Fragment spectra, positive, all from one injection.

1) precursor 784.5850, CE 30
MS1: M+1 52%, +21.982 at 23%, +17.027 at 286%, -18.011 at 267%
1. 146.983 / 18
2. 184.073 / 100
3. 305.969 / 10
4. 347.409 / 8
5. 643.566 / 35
Ion formula C44H83NO8P+; adduct and structure open. Class: Glycerophospholipids. It comes off at 15.4 min.

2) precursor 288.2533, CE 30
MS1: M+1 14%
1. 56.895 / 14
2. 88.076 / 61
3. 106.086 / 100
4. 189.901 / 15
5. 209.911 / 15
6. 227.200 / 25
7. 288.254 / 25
[M+H]+ of C16H33NO3: Lauryl diethanolamide, CCCCCCCCCCCC(=O)N(CCO)CCO, or an isomer much like it. Class: Fatty Acyls. It comes off at 15.4 min.
Structure candidates for C16H33NO3 [M+H]+, most likely first: Lauryl diethanolamide, CCCCCCCCCCCC(=O)N(CCO)CCO 0.16; none of these 0.84

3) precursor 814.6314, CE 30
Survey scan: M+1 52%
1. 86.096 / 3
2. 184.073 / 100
Ion C46H89NO8P+, likely [M+H]+ of C46H88NO8P; structure open. Class: Glycerophospholipids. It comes off at 15.4 min.

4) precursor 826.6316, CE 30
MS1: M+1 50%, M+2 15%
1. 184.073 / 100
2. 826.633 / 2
Ion C47H89NO8P+, likely [M+H]+ of C47H88NO8P; structure open. Class: Glycerophospholipids. It comes off at 15.4 min.

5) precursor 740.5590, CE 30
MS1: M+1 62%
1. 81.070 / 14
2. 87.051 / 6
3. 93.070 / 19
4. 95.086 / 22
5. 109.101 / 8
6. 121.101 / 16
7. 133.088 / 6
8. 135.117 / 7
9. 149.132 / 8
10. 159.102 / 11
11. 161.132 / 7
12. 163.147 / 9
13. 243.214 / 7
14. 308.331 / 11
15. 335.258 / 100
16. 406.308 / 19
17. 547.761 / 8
Ion formula C42H79NO7P+; adduct and structure open. Class: Glycerophospholipids. It comes off at 15.4 min.

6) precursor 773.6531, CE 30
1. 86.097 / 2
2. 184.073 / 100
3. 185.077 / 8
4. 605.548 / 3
Lipid SM 39:1;O2 (C44H89N2O6P, [M+H]+); chains and positions are not fixed. It comes off at 15.4 min.

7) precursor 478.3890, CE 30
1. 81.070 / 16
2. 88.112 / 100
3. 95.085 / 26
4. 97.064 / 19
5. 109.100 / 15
Ion formula C29H52NO4+; adduct and structure open. Class: Steroids and steroid derivatives. It comes off at 15.4 min.

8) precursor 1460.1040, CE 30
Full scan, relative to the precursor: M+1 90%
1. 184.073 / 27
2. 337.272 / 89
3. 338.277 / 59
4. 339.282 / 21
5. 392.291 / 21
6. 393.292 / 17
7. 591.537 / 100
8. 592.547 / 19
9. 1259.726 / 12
Unknown. It comes off at 15.5 min.

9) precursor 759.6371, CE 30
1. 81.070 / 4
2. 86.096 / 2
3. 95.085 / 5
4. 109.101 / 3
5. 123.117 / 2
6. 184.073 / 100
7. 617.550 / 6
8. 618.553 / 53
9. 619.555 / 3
Lipid SM 38:1;O2 (C43H87N2O6P, [M+H]+); chains and positions are not fixed. It comes off at 15.5 min.

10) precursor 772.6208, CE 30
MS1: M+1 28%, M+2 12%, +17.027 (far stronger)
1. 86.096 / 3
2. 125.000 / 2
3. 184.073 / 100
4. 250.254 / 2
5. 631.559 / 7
[M+H]+ of PC O-36:2, C44H86NO7P (rule-based lipid annotation). Sum composition; the individual chains are not resolved. It comes off at 15.5 min.

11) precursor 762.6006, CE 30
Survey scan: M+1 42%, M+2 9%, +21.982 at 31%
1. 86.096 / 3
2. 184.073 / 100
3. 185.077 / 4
Lipid: PC 34:0 (C42H84NO8P, [M+H]+). It comes off at 15.5 min.

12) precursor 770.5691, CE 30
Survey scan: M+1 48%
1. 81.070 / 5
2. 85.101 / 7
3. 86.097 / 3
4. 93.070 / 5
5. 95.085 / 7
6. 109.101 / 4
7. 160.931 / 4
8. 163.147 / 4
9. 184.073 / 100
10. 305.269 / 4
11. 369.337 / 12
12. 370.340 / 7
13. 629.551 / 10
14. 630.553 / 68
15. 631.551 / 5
Ion formula C43H81NO8P+; adduct and structure open. Class: Glycerophospholipids. It comes off at 15.5 min.

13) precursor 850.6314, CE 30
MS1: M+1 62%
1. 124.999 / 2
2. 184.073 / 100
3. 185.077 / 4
Ion C49H89NO8P+, likely [M+H]+ of C49H88NO8P; structure open. Class: Glycerophospholipids. It comes off at 15.5 min.

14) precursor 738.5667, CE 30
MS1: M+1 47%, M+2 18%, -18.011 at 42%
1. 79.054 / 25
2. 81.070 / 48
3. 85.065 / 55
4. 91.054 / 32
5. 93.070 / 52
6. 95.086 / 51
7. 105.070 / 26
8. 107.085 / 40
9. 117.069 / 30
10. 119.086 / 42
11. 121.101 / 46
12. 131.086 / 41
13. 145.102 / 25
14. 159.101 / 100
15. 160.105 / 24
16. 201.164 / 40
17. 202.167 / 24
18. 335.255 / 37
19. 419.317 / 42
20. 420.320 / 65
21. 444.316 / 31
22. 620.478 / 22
Ion formula C46H76NO6+; adduct and structure open. Class: Glycerolipids. It comes off at 15.5 min.

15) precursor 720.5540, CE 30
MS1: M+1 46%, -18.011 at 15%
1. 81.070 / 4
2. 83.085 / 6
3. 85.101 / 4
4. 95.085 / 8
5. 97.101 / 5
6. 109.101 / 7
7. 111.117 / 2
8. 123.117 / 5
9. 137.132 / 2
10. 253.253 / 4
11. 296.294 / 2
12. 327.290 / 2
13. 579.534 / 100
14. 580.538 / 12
Lipid: PE 34:0 (C39H78NO8P, [M+H]+). It comes off at 15.5 min.

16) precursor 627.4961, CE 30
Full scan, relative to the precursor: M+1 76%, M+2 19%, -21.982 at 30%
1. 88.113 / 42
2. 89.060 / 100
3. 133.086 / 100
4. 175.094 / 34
Tentative composition C38H68NaO5+. It comes off at 15.5 min.

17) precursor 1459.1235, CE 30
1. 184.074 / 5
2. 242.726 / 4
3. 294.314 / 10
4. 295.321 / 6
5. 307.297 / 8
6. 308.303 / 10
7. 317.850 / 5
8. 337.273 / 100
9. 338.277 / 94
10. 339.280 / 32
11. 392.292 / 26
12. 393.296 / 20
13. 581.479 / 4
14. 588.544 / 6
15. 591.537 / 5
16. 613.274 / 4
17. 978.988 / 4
Unassigned. It comes off at 15.5 min.

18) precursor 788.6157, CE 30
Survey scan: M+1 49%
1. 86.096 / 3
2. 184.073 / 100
Ion C44H87NO8P+, likely [M+H]+ of C44H86NO8P; structure open. Class: Glycerophospholipids. It comes off at 15.5 min.

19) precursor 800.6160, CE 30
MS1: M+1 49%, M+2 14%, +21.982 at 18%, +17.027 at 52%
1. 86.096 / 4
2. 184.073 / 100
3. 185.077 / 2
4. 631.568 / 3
Ion formula C45H87NO8P+; adduct and structure open. Class: Glycerophospholipids. It comes off at 15.5 min.

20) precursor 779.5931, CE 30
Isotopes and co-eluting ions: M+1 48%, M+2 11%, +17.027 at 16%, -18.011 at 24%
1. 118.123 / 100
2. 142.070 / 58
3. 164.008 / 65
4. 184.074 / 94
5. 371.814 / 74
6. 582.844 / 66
No annotation. It comes off at 15.5 min.

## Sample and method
Organism or sample type: Caenorhabditis elegans
Mass spectrometer: Thermo Orbitrap ID-X Tribrid
Time: day 1 adult
Medium: NGM plates with OP50, 51 mM NaCl
Method: positive mode lipidomics, C18
Material: whole worms (day 1 adults)
Genotype: wild type
Sample: sample source: C.Elegans tissue
Data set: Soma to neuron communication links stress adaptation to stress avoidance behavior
